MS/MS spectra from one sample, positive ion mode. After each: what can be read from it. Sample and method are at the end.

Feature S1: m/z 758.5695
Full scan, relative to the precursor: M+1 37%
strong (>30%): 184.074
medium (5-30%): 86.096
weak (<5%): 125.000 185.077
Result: Lipid PC 34:2 (C42H80NO8P, [M+H]+); chains and positions are not fixed. RT 5.5 min. Energy setting: 30.
Annotated peaks: 86.096 C5H12N+; 184.074 C5H15NO4P+

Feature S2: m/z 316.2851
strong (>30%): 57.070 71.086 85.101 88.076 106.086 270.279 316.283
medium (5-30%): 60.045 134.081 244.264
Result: The ion is C18H38NO3+. RT 5.5 min. Energy setting: 30.
Annotated peaks: 57.070 C4H9+; 60.045 C2H6NO+; 71.086 C5H11+; 85.101 C6H13+; 88.076 C4H10NO+; 106.086 C4H12NO2+; 134.081 C5H12NO3+; 244.264 C15H34NO+ (C3H4O2 lost); 270.279 C17H36NO+ (CH2O2 lost); 316.283 C18H38NO3+ (precursor)
Chance of each structure for C18H37NO3 [M+H]+: 0.24 N,N-bis(2-hydroxyethyl)tetradecanamide, CCCCCCCCCCCCCC(=O)N(CCO)CCO; 0.76 something else

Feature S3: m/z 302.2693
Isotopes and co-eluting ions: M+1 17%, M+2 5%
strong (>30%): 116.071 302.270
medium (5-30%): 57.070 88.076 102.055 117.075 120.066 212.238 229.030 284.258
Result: Ion C17H36NO3+, likely [M+H]+ of C17H35NO3; structure open. RT 5.4 min. Energy setting: 30.
Annotated peaks: 57.070 C4H9+; 88.076 C4H10NO+; 102.055 C4H8NO2+; 116.071 C5H10NO2+; 120.066 C4H10NO3+; 212.238 C14H30N+ (C3H6O3 lost); 284.258 C17H34NO2+ (H2O lost); 302.270 C17H36NO3+ (precursor)
Chance of each structure for C17H35NO3 [M+H]+: 0.15 CCCCCCCCCCCCCNC(C(=O)O)C(C)O; 0.06 N,N-bis(2-hydroxyethyl)tridecanamide, CCCCCCCCCCCCC(=O)N(CCO)CCO; 0.79 something else

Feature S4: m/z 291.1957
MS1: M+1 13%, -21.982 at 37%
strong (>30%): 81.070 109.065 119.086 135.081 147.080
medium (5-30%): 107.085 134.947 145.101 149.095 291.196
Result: The ion is C18H27O3+. RT 5.5 min. Energy setting: 30.
Annotated peaks: 81.070 C6H9+; 107.085 C8H11+; 109.065 C7H9O+; 119.086 C9H11+; 135.081 C9H11O+; 145.101 C11H13+; 147.080 C10H11O+; 291.196 C18H27O3+ (precursor)
Chance of each structure for C18H26O3 [M+H]+: 0.08 CC(C)C(=O)OC1c2ccoc2CC2CCCC(C)C21C; 0.04 CCC(=O)OC1CCC2Cc3occ(C)c3CC2(C)C1C (in silico); 0.88 something else

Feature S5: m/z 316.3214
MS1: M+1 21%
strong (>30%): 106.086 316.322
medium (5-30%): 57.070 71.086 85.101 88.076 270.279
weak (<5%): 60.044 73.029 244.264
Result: The ion is C19H42NO2+. RT 5.5 min. Energy setting: 30.
Annotated peaks: 57.070 C4H9+; 71.086 C5H11+; 73.029 C3H5O2+; 85.101 C6H13+; 244.264 C15H34NO+ (C4H8O lost); 270.279 C17H36NO+ (C2H6O lost); 316.322 C19H42NO2+ (precursor)

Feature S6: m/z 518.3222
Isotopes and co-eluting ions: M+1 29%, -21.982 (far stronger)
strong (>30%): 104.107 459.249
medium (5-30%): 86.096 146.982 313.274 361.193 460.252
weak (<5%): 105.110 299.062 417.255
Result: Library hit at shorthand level: LPC 16:0 | C24H50NO7P | [M+Na]+. Class: lysophosphatidylcholine. RT 5.5 min. Energy setting: 30.
Annotated peaks: 86.096 C5H12N+; 104.107 C5H14NO+; 146.982 C2H5NaO4P+; 313.274 C19H37O3+; 459.249 C21H41NaO7P+ (C3H9N lost)

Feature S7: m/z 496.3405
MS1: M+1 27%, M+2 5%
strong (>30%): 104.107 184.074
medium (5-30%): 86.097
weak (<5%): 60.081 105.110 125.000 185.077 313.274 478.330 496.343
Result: Fragments are those of a lysophosphatidylcholine. Mass fits LPC 16:0, C24H50NO7P, as [M+H]+. RT 5.4 min. Energy setting: 30.
Annotated peaks: 86.097 C5H12N+; 104.107 C5H14NO+; 184.074 C5H15NO4P+; 313.274 C19H37O3+; 478.330 C24H49NO6P+ (H2O lost); 496.343 C24H51NO7P+ (precursor)

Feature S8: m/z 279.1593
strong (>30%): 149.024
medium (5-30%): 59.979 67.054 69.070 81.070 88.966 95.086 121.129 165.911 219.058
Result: Ion C16H23O4+, likely [M+H]+ of C16H22O4; structure open. Class: Benzene and substituted derivatives. RT 5.5 min. Energy setting: 30.
Annotated peaks: 67.054 C5H7+; 69.070 C5H9+; 81.070 C6H9+; 95.086 C7H11+; 149.024 C8H5O3+
Chance of each structure for C16H22O4 [M+H]+: 0.21 Dibutyl phthalate, CCCCOC(=O)c1ccccc1C(=O)OCCCC; 0.79 something else

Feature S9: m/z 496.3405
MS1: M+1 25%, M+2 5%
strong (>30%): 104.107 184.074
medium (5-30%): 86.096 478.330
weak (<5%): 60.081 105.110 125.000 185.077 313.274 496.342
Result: lysophosphatidylcholine; LPC 16:0; C24H50NO7P; [M+H]+. RT 5.5 min. Energy setting: 30.
Annotated peaks: 86.096 C5H12N+; 104.107 C5H14NO+; 184.074 C5H15NO4P+; 313.274 C19H37O3+; 478.330 C24H49NO6P+ (H2O lost); 496.342 C24H51NO7P+ (precursor)

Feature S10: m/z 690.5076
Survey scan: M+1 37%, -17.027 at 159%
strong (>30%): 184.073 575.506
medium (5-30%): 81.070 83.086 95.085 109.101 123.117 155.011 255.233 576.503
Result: The ion is C37H73NO8P+. Class: Glycerophospholipids. RT 5.5 min. Energy setting: 30.
Annotated peaks: 81.070 C6H9+; 83.086 C6H11+; 95.085 C7H11+; 109.101 C8H13+; 123.117 C9H15+; 155.011 C3H8O5P+; 184.073 C5H15NO4P+

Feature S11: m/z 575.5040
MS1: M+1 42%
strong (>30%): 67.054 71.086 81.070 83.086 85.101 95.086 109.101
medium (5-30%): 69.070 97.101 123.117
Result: The ion is C37H67O4+. Class: Glycerolipids. RT 5.5 min. Energy setting: 30.
Annotated peaks: 67.054 C5H7+; 69.070 C5H9+; 71.086 C5H11+; 81.070 C6H9+; 83.086 C6H11+; 85.101 C6H13+; 95.086 C7H11+; 97.101 C7H13+; 109.101 C8H13+; 123.117 C9H15+

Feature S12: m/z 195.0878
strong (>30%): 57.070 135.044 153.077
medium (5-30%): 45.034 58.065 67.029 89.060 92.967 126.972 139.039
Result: The ion is C8H11N4O2+. RT 5.4 min. Energy setting: 30.
Annotated peaks: 45.034 C2H5O+; 57.070 C4H9+; 58.065 C3H8N+; 67.029 C3H3N2+; 153.077 C6H9N4O+ (C2H2O lost)

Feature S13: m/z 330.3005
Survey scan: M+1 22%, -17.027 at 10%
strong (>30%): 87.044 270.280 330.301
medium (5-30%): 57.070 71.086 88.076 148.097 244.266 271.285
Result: The ion is C19H40NO3+. RT 5.4 min. Energy setting: 30.
Annotated peaks: 57.070 C4H9+; 71.086 C5H11+; 87.044 C4H7O2+; 88.076 C4H10NO+; 148.097 C6H14NO3+; 270.280 C17H36NO+ (C2H4O2 lost); 330.301 C19H40NO3+ (precursor)

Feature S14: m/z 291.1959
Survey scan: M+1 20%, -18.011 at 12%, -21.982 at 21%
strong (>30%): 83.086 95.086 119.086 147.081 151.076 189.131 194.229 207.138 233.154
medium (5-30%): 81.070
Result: The ion is C18H27O3+. RT 5.4 min. Energy setting: 30.
Annotated peaks: 81.070 C6H9+; 83.086 C6H11+; 95.086 C7H11+; 119.086 C9H11+; 147.081 C10H11O+; 151.076 C9H11O2+; 207.138 C13H19O2+ (C5H8O lost); 233.154 C15H21O2+ (C3H6O lost)

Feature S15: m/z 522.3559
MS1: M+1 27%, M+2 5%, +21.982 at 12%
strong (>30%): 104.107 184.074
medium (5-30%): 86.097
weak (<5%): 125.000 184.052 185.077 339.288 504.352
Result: Lipid: LPC 18:1 (C26H52NO7P, [M+H]+). RT 5.5 min. Energy setting: 30.
Annotated peaks: 86.097 C5H12N+; 104.107 C5H14NO+; 184.074 C5H15NO4P+

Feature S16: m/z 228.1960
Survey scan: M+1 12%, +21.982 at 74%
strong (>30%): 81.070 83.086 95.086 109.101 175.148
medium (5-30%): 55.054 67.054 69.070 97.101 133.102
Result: The ion is C13H26NO2+. Class: Fatty Acyls. RT 5.6 min. Energy setting: 30.
Annotated peaks: 55.054 C4H7+; 67.054 C5H7+; 69.070 C5H9+; 81.070 C6H9+; 83.086 C6H11+; 95.086 C7H11+; 97.101 C7H13+; 109.101 C8H13+; 133.102 C10H13+ (C3H13NO2 lost); 175.148 C13H19+ (2 H2O + NH3 lost)

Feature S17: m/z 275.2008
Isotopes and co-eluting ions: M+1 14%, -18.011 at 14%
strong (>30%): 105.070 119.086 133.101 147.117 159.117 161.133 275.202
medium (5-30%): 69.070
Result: The ion is C18H27O2+. RT 5.5 min. Energy setting: 30.
Annotated peaks: 69.070 C5H9+; 105.070 C8H9+; 119.086 C9H11+; 133.101 C10H13+; 147.117 C11H15+; 159.117 C12H15+; 161.133 C12H17+; 275.202 C18H27O2+ (precursor)

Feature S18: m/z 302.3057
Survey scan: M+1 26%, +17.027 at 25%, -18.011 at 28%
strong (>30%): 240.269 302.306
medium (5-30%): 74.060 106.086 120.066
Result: The ion is C18H40NO2+. RT 5.6 min. Energy setting: 30.
Annotated peaks: 74.060 C3H8NO+; 106.086 C4H12NO2+; 240.269 C16H34N+ (C2H6O2 lost); 302.306 C18H40NO2+ (precursor)

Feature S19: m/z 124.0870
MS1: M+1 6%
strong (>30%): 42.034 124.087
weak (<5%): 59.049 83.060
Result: Ion C6H10N3+, likely [M+H]+ of C6H9N3; structure open. RT 5.5 min. Energy setting: 30.
Annotated peaks: 42.034 C2H4N+ (C4H6N2 lost); 83.060 C4H7N2+ (C2H3N lost); 124.087 C6H10N3+ (precursor)
Chance of each structure for C6H9N3 [M+H]+: 0.43 2,4,6-trimethyl-1,3,5-triazine, Cc1nc(C)nc(C)n1; 0.10 3,3'-Iminobispropanenitrile, N#CCCNCCC#N; 0.03 2,5-dimethylpyrimidin-4-amine, Cc1ncc(C)c(N)n1; 0.44 something else

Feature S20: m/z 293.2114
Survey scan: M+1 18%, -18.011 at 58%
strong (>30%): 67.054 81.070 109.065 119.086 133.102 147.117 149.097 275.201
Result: The ion is C18H29O3+. RT 5.4 min. Energy setting: 30.
Annotated peaks: 67.054 C5H7+; 81.070 C6H9+; 109.065 C7H9O+; 119.086 C9H11+; 133.102 C10H13+; 147.117 C11H15+; 149.097 C10H13O+; 275.201 C18H27O2+ (H2O lost)

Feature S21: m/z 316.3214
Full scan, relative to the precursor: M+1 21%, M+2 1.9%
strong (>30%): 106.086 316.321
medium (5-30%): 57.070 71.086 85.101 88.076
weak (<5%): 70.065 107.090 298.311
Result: The ion is C19H42NO2+. RT 5.5 min. Energy setting: 30.
Annotated peaks: 57.070 C4H9+; 71.086 C5H11+; 85.101 C6H13+; 316.321 C19H42NO2+ (precursor)

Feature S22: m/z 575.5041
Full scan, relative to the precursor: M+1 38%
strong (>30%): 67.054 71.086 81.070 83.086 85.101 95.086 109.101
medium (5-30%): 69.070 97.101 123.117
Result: The ion is C37H67O4+. Class: Glycerolipids. RT 5.4 min. Energy setting: 30.
Annotated peaks: 67.054 C5H7+; 69.070 C5H9+; 71.086 C5H11+; 81.070 C6H9+; 83.086 C6H11+; 85.101 C6H13+; 95.086 C7H11+; 97.101 C7H13+; 109.101 C8H13+; 123.117 C9H15+

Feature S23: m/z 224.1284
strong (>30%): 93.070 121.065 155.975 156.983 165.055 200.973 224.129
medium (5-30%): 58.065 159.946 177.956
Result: The ion is C12H18NO3+. RT 5.5 min. Energy setting: 30.
Annotated peaks: 58.065 C3H8N+; 93.070 C7H9+; 121.065 C8H9O+; 165.055 C9H9O3+ (C3H9N lost); 224.129 C12H18NO3+ (precursor)

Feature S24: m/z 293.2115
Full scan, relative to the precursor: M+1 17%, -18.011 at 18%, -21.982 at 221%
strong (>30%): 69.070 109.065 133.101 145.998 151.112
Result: The ion is C18H29O3+. RT 5.6 min. Energy setting: 30.
Annotated peaks: 69.070 C5H9+; 109.065 C7H9O+; 133.101 C10H13+; 151.112 C10H15O+
Chance of each structure for C18H28O3 [M+H]+: 0.14 CCC=CCCOC(=O)CC1CCC(=O)C1CC=CCC; 0.08 CCC=CCC1C(=O)CCC1CCCCCC=CC(=O)O; 0.03 CCOC(=O)C12C(=O)C(C)CCC1C(C)CC2C=C(C)C; 0.75 something else

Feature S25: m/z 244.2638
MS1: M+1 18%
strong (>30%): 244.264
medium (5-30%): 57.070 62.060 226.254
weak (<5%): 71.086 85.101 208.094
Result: The ion is C15H34NO+. RT 5.4 min. Energy setting: 30.
Annotated peaks: 57.070 C4H9+; 62.060 C2H8NO+; 71.086 C5H11+; 85.101 C6H13+; 226.254 C15H32N+ (H2O lost); 244.264 C15H34NO+ (precursor)

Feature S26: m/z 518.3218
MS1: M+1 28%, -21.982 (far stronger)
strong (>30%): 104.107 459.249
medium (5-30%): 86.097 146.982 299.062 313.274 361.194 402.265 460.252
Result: LPC 16:0, C24H50NO7P, [M+Na]+ (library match). RT 5.6 min. Energy setting: 30.
Annotated peaks: 86.097 C5H12N+; 104.107 C5H14NO+; 146.982 C2H5NaO4P+; 313.274 C19H37O3+; 459.249 C21H41NaO7P+ (C3H9N lost)

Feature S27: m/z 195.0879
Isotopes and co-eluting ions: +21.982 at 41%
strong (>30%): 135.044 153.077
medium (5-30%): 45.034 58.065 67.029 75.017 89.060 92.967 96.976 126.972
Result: The ion is C8H11N4O2+. RT 5.6 min. Energy setting: 30.
Annotated peaks: 45.034 C2H5O+; 58.065 C3H8N+; 67.029 C3H3N2+; 153.077 C6H9N4O+ (C2H2O lost)

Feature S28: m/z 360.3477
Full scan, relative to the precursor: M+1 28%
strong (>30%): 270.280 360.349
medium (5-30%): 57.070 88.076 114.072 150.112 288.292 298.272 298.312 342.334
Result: The ion is C21H46NO3+. RT 5.5 min. Energy setting: 30.
Annotated peaks: 57.070 C4H9+; 88.076 C4H10NO+; 150.112 C6H16NO3+; 270.280 C17H36NO+ (C4H10O2 lost); 360.349 C21H46NO3+ (precursor)
Chance of each structure for C21H46NO3 [M]+: 0.12 CCCCCCCCCCCCCCC[N+](CCO)(CCO)CCO (in silico); 0.88 something else

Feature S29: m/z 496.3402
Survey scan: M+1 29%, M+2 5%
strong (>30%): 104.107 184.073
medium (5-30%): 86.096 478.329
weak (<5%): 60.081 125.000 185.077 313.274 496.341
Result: Level 3: LPC 16:0 | C24H50NO7P | [M+H]+. RT 5.4 min. Energy setting: 30.
Annotated peaks: 86.096 C5H12N+; 104.107 C5H14NO+; 184.073 C5H15NO4P+; 478.329 C24H49NO6P+ (H2O lost); 496.341 C24H51NO7P+ (precursor)

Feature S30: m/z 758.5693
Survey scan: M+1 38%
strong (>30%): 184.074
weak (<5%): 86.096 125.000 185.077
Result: Lipid PC 34:2 (C42H80NO8P, [M+H]+); chains and positions are not fixed. RT 5.4 min. Energy setting: 30.
Annotated peaks: 86.096 C5H12N+; 184.074 C5H15NO4P+

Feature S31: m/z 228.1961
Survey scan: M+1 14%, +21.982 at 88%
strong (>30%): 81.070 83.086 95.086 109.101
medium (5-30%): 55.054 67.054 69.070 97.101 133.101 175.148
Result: The ion is C13H26NO2+. Class: Fatty Acyls. RT 5.4 min. Energy setting: 30.
Annotated peaks: 55.054 C4H7+; 67.054 C5H7+; 69.070 C5H9+; 81.070 C6H9+; 83.086 C6H11+; 95.086 C7H11+; 97.101 C7H13+; 109.101 C8H13+; 133.101 C10H13+ (C3H13NO2 lost); 175.148 C13H19+ (2 H2O + NH3 lost)

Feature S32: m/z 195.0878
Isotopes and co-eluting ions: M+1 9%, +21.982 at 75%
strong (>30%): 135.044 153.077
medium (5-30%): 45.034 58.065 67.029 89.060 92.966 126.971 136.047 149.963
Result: The ion is C8H11N4O2+. RT 5.5 min. Energy setting: 30.
Annotated peaks: 45.034 C2H5O+; 58.065 C3H8N+; 67.029 C3H3N2+; 153.077 C6H9N4O+ (C2H2O lost)

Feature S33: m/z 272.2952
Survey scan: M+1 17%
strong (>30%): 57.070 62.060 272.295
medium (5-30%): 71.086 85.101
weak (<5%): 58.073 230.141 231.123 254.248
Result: Ion C17H38NO+, likely [M+H]+ of C17H37NO; structure open. RT 5.6 min. Energy setting: 30.
Annotated peaks: 57.070 C4H9+; 62.060 C2H8NO+; 71.086 C5H11+; 85.101 C6H13+; 272.295 C17H38NO+ (precursor)
Chance of each structure for C17H37NO [M+H]+: 0.12 CCCCCCCCCCCCCC(C)NCCO (in silico); 0.10 2-pentadecoxyethanamine, CCCCCCCCCCCCCCCOCCN; 0.78 something else

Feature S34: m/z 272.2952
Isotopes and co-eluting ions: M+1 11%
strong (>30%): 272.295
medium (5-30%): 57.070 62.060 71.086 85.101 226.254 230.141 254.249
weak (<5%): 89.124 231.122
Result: Ion C17H38NO+, likely [M+H]+ of C17H37NO; structure open. RT 5.5 min. Energy setting: 30.
Annotated peaks: 57.070 C4H9+; 62.060 C2H8NO+; 71.086 C5H11+; 85.101 C6H13+; 272.295 C17H38NO+ (precursor)
Chance of each structure for C17H37NO [M+H]+: 0.17 CCCCCCCCCCCCCC(C)NCCO (in silico); 0.83 something else

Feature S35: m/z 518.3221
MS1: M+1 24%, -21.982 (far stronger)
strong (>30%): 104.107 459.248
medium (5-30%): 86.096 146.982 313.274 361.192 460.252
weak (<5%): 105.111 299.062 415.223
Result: [M+Na]+ of LPC 16:0, C24H50NO7P; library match, given at the level the spectrum supports. RT 5.4 min. Energy setting: 30.
Annotated peaks: 86.096 C5H12N+; 104.107 C5H14NO+; 146.982 C2H5NaO4P+; 313.274 C19H37O3+; 415.223 C19H37NaO6P+; 459.248 C21H41NaO7P+ (C3H9N lost)

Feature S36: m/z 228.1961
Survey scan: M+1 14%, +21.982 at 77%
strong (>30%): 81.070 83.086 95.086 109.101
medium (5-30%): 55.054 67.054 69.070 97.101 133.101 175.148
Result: The ion is C13H26NO2+. Class: Fatty Acyls. RT 5.5 min. Energy setting: 30.
Annotated peaks: 55.054 C4H7+; 67.054 C5H7+; 69.070 C5H9+; 81.070 C6H9+; 83.086 C6H11+; 95.086 C7H11+; 97.101 C7H13+; 109.101 C8H13+; 133.101 C10H13+ (C3H13NO2 lost); 175.148 C13H19+ (2 H2O + NH3 lost)

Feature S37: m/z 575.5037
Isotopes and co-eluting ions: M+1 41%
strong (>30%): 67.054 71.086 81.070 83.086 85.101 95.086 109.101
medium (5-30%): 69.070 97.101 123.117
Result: The ion is C37H67O4+. RT 5.6 min. Energy setting: 30.
Annotated peaks: 67.054 C5H7+; 69.070 C5H9+; 71.086 C5H11+; 81.070 C6H9+; 83.086 C6H11+; 85.101 C6H13+; 95.086 C7H11+; 97.101 C7H13+; 109.101 C8H13+; 123.117 C9H15+

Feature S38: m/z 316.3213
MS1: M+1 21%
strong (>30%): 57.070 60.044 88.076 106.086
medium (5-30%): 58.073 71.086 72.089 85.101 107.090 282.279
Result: The ion is C19H42NO2+. RT 5.6 min. Energy setting: 30.
Annotated peaks: 57.070 C4H9+; 71.086 C5H11+; 85.101 C6H13+; 282.279 C18H36NO+ (CH6O lost)

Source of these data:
Acquired on: Thermo Orbitrap Exploris 120
Method: positive ion mode
Material: sterilized milk culture
Group: thermophile
Strain: isolate CR2
Treatment: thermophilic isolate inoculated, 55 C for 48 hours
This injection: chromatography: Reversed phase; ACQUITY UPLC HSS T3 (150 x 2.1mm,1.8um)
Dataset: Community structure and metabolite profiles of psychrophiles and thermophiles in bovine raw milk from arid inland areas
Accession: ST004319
